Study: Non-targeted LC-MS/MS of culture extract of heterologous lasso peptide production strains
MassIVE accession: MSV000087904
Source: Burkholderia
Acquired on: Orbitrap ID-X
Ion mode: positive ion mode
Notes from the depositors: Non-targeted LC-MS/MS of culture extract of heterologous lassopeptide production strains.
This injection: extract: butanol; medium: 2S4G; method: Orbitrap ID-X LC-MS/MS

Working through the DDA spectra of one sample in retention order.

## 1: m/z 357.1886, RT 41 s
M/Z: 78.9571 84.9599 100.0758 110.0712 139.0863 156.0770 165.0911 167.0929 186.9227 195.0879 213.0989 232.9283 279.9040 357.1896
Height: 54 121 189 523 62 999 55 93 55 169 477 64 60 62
annotation: - - [C5H10NO+] [C5H8N3+] [C7H11N2O+] [C6H10N3O2+] [C10H13O2+ (loss of C4H12N6O3)] [C7H11N4O+ (loss of C7H14N2O4)] - [C8H11N4O2+ (loss of C6H14N2O3)] [C8H13N4O3+ (loss of C6H12N2O2)] - - [C14H25N6O5+ precursor]
Annotation: C14H25N6O5+; most likely C14H24N6O5 as [M+H]+. No structure assigned. Estimated probability 0.99.
Ranked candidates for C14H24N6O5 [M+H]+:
  17% NCC(O)CCC(N)C(=O)NCC(=O)NC(Cc1cnc[nH]1)C(=O)O (in silico)
  83% something else

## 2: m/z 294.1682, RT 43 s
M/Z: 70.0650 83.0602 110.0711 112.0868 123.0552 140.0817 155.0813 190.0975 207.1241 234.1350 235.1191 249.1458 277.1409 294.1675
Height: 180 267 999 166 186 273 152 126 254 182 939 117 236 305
annotation: [C4H8N+] [C4H7N2+] [C5H8N3+ (loss of C7H12N4O2)] [C5H10N3+ (loss of C7H10N4O2)] [C6H7N2O+ (loss of C6H13N5O)] [C6H10N3O+ (loss of C6H10N4O)] [C7H11N2O2+ (loss of C5H9N5)] [C10H12N3O+ (loss of C2H8N4O)] [C10H15N4O+ (loss of C2H5N3O)] [C11H16N5O+ (loss of CH4N2O)] [C11H15N4O2+ (loss of CH5N3)] [C11H17N6O+ (loss of CH3NO)] [C12H17N6O2+ (loss of NH3)] [C12H20N7O2+ precursor]
Annotation: C12H20N7O2+; most likely C12H19N7O2 as [M+H]+. No structure assigned. Estimated probability 0.96.

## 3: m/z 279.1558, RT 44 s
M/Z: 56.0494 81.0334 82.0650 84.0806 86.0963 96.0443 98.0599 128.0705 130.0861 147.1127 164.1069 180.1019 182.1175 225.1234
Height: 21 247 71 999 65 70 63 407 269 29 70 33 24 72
annotation: - [C5H5O+ (loss of C6H18N2O5)] [C5H8N+ (loss of C6H15NO6)] [C5H10N+ (loss of C6H13NO6)] [C5H12N+ (loss of C6H11NO6)] [C5H6NO+ (loss of C6H17NO5)] [C5H8NO+ (loss of C6H15NO5)] [C6H10NO2+ (loss of C5H13NO4)] [C6H12NO2+ (loss of C5H11NO4)] [C6H15N2O2+ (loss of C5H8O4)] [C10H14NO+ (loss of CH9NO5)] [C10H14NO2+ (loss of CH9NO4)] [C10H16NO2+ (loss of CH7NO4)] [C11H17N2O3+ (loss of 3 H2O)]
Annotation: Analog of fructosyl-lysine (NC(CCCCNCC(=O)C(O)C(O)C(O)CO)C(=O)O); mass difference -30.0106, -CH2O. (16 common, 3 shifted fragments) Likely C11H22N2O6, observed as [M+H]+. Treat the relationship as a lead only.

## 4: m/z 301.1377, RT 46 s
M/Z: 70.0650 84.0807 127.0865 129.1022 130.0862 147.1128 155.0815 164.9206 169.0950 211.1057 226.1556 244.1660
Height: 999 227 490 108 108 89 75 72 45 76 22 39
annotation: [C4H8N+] [C5H10N+] [C6H11N2O+ (loss of C5H11NaO5)] [C6H13N2O+ (loss of C5H9NaO5)] [C6H12NO2+ (loss of C5H10NNaO4)] [C6H15N2O2+ (loss of C5H7NaO4)] [C7H11N2O2+ (loss of C4H11NaO4)] - [C6H14N2NaO2+ (loss of C5H8O4)] [C8H16N2NaO3+ (loss of C3H6O3)] - -
Annotation: C11H22N2NaO6+; most likely C11H22N2O6 as [M+Na]+. No structure assigned. Likely class: Carboxylic acids and derivatives. This ion alone may not settle the call. Estimated probability 0.93.

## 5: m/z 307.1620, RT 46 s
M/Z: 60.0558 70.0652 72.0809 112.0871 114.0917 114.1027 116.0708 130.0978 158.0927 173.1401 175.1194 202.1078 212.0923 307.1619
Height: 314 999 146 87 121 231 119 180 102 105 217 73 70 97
annotation: - [C4H8N+] [C4H10N+] [C5H10N3+ (loss of C6H13NO6)] [C6H12NO+ (loss of C5H11N3O5)] [C5H12N3+ (loss of C6H11NO6)] [C5H10NO2+ (loss of C6H13N3O4)] [C5H12N3O+ (loss of C6H11NO5)] [C6H12N3O2+ (loss of C5H11NO4)] [C7H17N4O+ (loss of C4H6O5)] [C6H15N4O2+ (loss of C5H8O4)] [C9H16NO4+ (loss of C2H7N3O2)] [C10H14NO4+ (loss of CH9N3O2)] [C11H23N4O6+ precursor]
Annotation: C11H23N4O6+; most likely C11H22N4O6 as [M+H]+. No structure assigned. Estimated probability 0.93.

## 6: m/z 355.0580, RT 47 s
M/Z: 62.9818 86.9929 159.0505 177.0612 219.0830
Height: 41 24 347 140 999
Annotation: Unassigned.

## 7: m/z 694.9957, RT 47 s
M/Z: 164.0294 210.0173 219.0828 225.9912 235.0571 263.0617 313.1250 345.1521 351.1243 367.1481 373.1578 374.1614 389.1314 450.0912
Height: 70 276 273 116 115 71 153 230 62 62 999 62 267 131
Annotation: Unknown.

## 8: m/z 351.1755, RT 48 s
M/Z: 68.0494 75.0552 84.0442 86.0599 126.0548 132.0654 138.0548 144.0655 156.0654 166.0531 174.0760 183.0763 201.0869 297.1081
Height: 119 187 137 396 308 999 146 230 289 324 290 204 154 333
annotation: [C4H6N+] [C2H7N2O+] [C4H6NO+] [C4H8NO+] [C6H8NO2+] [C5H10NO3+] [C7H8NO2+] [C6H10NO3+] [C7H10NO3+ (loss of C6H14N5NaO)] [C11H6N2+•] - [C8H11N2O3+ (loss of C5H13N4NaO)] - -
Annotation: C13H24N6NaO4+; most likely C13H24N6O4 as [M+Na]+. No structure assigned. This ion alone may not settle the call. Estimated probability 0.93.

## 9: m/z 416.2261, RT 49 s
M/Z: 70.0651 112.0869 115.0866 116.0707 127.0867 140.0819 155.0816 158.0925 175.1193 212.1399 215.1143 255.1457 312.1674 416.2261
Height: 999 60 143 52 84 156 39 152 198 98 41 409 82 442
annotation: [C4H8N+] [C5H10N3+] [C5H11N2O+] [C5H10NO2+] [C6H11N2O+] [C6H10N3O+] - [C6H12N3O2+] [C6H15N4O2+] [C10H18N3O2+] [C8H15N4O3+] [C11H19N4O3+ (loss of C5H11N3O3)] [C13H22N5O4+ (loss of C3H8N2O2)] [C16H30N7O6+ precursor]
Annotation: C16H30N7O6+; most likely C16H29N7O6 as [M+H]+. No structure assigned. Likely class: Polypeptides. Estimated probability 0.97.

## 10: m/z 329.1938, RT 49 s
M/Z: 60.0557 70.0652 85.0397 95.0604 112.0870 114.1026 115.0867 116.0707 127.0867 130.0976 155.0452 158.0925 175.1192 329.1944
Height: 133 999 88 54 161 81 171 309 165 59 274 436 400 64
annotation: - [C4H8N+] [C3H5N2O+] - [C5H10N3+] [C5H12N3+] [C5H11N2O+] [C5H10NO2+] [C6H11N2O+] [C5H12N3O+ (loss of C8H13N3O3)] [C6H7N2O3+ (loss of C7H18N4O)] [C6H12N3O2+ (loss of C7H13N3O2)] [C6H15N4O2+ (loss of C7H10N2O2)] [C13H25N6O4+ precursor]
Annotation: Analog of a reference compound (CCC(C)C(N)C(=O)N1CCCC1C(=O)NC(CCCN=C(N)N)C(=O)O); mass difference -56.0626, -C4H8. (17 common, 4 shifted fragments) Ion C13H25N6O4+, neutral C13H24N6O4. The link is tentative.

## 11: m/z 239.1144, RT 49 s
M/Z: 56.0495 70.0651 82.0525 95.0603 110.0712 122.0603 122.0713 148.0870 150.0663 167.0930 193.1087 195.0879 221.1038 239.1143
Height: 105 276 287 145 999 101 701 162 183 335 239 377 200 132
annotation: [C3H6N+ (loss of C7H9N3O3)] [C4H8N+ (loss of C6H7N3O3)] - [C5H7N2+ (loss of C5H8N2O3)] [C5H8N3+ (loss of C5H7NO3)] [C7H8NO+ (loss of C3H7N3O2)] [C6H8N3+ (loss of C4H7NO3)] [C8H10N3+ (loss of C2H5NO3)] [C7H8N3O+ (loss of C3H7NO2)] [C7H11N4O+ (loss of C3H4O2)] [C9H13N4O+ (loss of CH2O2)] [C8H11N4O2+ (loss of C2H4O)] [C10H13N4O2+ (loss of H2O)] [C10H15N4O3+ precursor]
Annotation: C10H15N4O3+; most likely C10H14N4O3 as [M+H]+. No structure assigned. Estimated probability 0.85.
Ranked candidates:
  13% CC(O)C1NC(=O)C(Cc2cnc[nH]2)NC1=O as [M+H]+ (in silico)
  10% Thr-His, CC(O)C(N)C(=O)NC(Cc1cnc[nH]1)C(=O)O as [M+H-H2O]+
  77% something else

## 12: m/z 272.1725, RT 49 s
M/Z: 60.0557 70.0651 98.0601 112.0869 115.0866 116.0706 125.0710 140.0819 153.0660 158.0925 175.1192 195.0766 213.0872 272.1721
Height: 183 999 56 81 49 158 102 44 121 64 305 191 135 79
annotation: - [C4H8N+] [C5H8NO+ (loss of C6H14N4O2)] [C5H10N3+ (loss of C6H12N2O3)] [C5H11N2O+ (loss of C6H11N3O2)] [C5H10NO2+ (loss of C6H12N4O)] [C6H9N2O+ (loss of C5H13N3O2)] [C6H10N3O+ (loss of C5H12N2O2)] [C7H9N2O2+ (loss of C4H13N3O)] [C6H12N3O2+ (loss of C5H10N2O)] [C6H15N4O2+ (loss of C5H7NO)] - - [C11H22N5O3+ precursor]
Annotation: The ion is C11H22N5O3+. Likely class: Carboxylic acids and derivatives. Estimated probability 1.00.

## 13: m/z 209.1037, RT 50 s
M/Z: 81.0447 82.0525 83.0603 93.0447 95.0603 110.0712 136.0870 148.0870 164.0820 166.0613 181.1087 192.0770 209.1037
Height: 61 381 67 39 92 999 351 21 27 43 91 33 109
annotation: [C4H5N2+ (loss of C5H8N2O2)] - [C4H7N2+ (loss of C5H6N2O2)] - [C5H7N2+ (loss of C4H6N2O2)] [C5H8N3+ (loss of C4H5NO2)] [C7H10N3+ (loss of C2H3NO2)] - - [C7H8N3O2+ (loss of C2H5N)] [C8H13N4O+ (loss of CO)] - [C9H13N4O2+ precursor]
Annotation: The ion is C9H13N4O2+. Likely class: Carboxylic acids and derivatives. Estimated probability 1.00.

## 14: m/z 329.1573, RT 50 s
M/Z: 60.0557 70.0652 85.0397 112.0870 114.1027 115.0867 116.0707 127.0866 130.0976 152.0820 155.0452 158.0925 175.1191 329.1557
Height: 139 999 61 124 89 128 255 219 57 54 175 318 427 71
annotation: - [C4H8N+] [C3H5N2O+] [C5H10N3+] [C5H12N3+] [C5H11N2O+] [C5H10NO2+] [C6H11N2O+] [C5H12N3O+ (loss of C7H9N3O4)] [C7H10N3O+ (loss of C5H11N3O4)] [C6H7N2O3+ (loss of C6H14N4O2)] [C6H12N3O2+ (loss of C6H9N3O3)] [C6H15N4O2+ (loss of C6H6N2O3)] [C12H21N6O5+ precursor]
Annotation: C12H21N6O5+; most likely C12H20N6O5 as [M+H]+. No structure assigned. Estimated probability 0.92.

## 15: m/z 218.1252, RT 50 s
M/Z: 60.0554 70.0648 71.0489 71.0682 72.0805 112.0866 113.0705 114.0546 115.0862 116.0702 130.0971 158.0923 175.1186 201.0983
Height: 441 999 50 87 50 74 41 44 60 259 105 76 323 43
annotation: - [C4H8N+ (loss of C3H8N4O3)] [C4H7O+ (loss of C3H9N5O2)] - [C4H10N+ (loss of C3H6N4O3)] [C5H10N3+ (loss of C2H6N2O3)] [C5H9N2O+ (loss of C2H7N3O2)] [C5H8NO2+ (loss of C2H8N4O)] [C5H11N2O+ (loss of C2H5N3O2)] [C5H10NO2+ (loss of C2H6N4O)] [C5H12N3O+ (loss of C2H4N2O2)] [C6H12N3O2+ (loss of CH4N2O)] [C6H15N4O2+ (loss of HNCO)] [C7H13N4O3+ (loss of NH3)]
Annotation: C7H16N5O3+; most likely C7H15N5O3 as [M+H]+. No structure assigned. Likely class: Carboxylic acids and derivatives. Estimated probability 0.97.
Ranked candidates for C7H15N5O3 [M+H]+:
  49% NC(=O)NC(CCCN=C(N)N)C(=O)O
  51% something else

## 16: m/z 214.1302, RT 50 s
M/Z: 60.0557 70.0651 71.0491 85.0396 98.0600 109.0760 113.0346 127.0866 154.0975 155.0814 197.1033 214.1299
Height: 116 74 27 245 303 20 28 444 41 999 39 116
annotation: - [C4H8N+ (loss of C4H8N4O2)] - [C3H5N2O+ (loss of C5H11N3O)] [C5H8NO+ (loss of C3H8N4O)] - - [C6H11N2O+ (loss of C2H5N3O)] [C7H12N3O+ (loss of CH4N2O)] [C7H11N2O2+ (loss of CH5N3)] - [C8H16N5O2+ precursor]
Annotation: The ion is C8H16N5O2+. Likely class: Carboxylic acids and derivatives. Estimated probability 1.00.

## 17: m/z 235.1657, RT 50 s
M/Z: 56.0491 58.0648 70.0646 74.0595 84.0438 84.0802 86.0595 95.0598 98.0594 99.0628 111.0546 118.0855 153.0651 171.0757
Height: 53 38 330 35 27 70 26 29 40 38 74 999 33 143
annotation: [C3H6N+ (loss of C7H17NO4)] - [C4H8N+ (loss of C6H15NO4)] - - [C5H10N+ (loss of C5H13NO4)] - - - - [C5H7N2O+ (loss of C5H16O3)] [C5H12NO2+ (loss of C5H11NO2)] - -
Annotation: The ion is C10H23N2O4+. Estimated probability 0.92.

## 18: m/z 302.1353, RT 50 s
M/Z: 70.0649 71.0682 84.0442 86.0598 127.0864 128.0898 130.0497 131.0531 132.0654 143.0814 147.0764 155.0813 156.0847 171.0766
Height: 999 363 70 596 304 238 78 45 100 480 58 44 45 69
annotation: [C4H8N+] - [C4H6NO+] [C4H8NO+] [C6H11N2O+ (loss of C6H9NO5)] - [C5H8NO3+ (loss of C7H12N2O3)] - [C5H10NO3+ (loss of C7H10N2O3)] [C6H11N2O2+ (loss of C6H9NO4)] [C5H11N2O3+ (loss of C7H9NO3)] [C7H11N2O2+ (loss of C5H9NO4)] - [C7H11N2O3+ (loss of C5H9NO3)]
Annotation: C12H20N3O6+; most likely C12H19N3O6 as [M+H]+. No structure assigned. Estimated probability 1.00.
Ranked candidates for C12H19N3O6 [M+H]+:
  41% Glypromate, NCC(=O)N1CCCC1C(=O)NC(CCC(=O)O)C(=O)O
  9% Pro-Gly-Glu, O=C(O)CCC(NC(=O)CNC(=O)C1CCCN1)C(=O)O
  3% NCC(=O)N1CC(O)CC1C(=O)N1CC(O)CC1C(=O)O
  3% O=C(NCC(=O)N1CC(O)CC1C(=O)O)C1CC(O)CN1
  3% Gly-Glu-Pro, NCC(=O)NC(CCC(=O)O)C(=O)N1CCCC1C(=O)O
  41% something else

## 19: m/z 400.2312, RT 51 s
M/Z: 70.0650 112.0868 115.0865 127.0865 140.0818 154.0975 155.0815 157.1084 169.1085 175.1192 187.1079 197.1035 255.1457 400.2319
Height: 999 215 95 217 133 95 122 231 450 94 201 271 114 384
annotation: [C4H8N+] [C5H10N3+] [C5H11N2O+] [C6H11N2O+] [C6H10N3O+] [C7H12N3O+] [C7H11N2O2+] [C6H13N4O+] [C7H13N4O+] [C6H15N4O2+] [C8H15N2O3+] [C8H13N4O2+] [C11H19N4O3+ (loss of C5H11N3O2)] [C16H30N7O5+ precursor]
Annotation: C16H30N7O5+; most likely C16H29N7O5 as [M+H]+. No structure assigned. Likely class: Polypeptides. Estimated probability 0.92.

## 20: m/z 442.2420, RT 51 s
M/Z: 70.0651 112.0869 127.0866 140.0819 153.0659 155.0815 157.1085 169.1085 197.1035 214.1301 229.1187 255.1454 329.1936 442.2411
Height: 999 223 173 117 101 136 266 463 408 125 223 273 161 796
annotation: [C4H8N+] [C5H10N3+] [C6H11N2O+] [C6H10N3O+] [C7H9N2O2+] [C7H11N2O2+] [C6H13N4O+] [C7H13N4O+] [C8H13N4O2+] [C8H16N5O2+] [C10H17N2O4+] [C11H19N4O3+ (loss of C7H13N3O3)] [C13H25N6O4+ (loss of C5H7NO2)] [C18H32N7O6+ precursor]
Annotation: C18H32N7O6+; most likely C18H31N7O6 as [M+H]+. No structure assigned. Likely class: Polypeptides. Estimated probability 1.00.
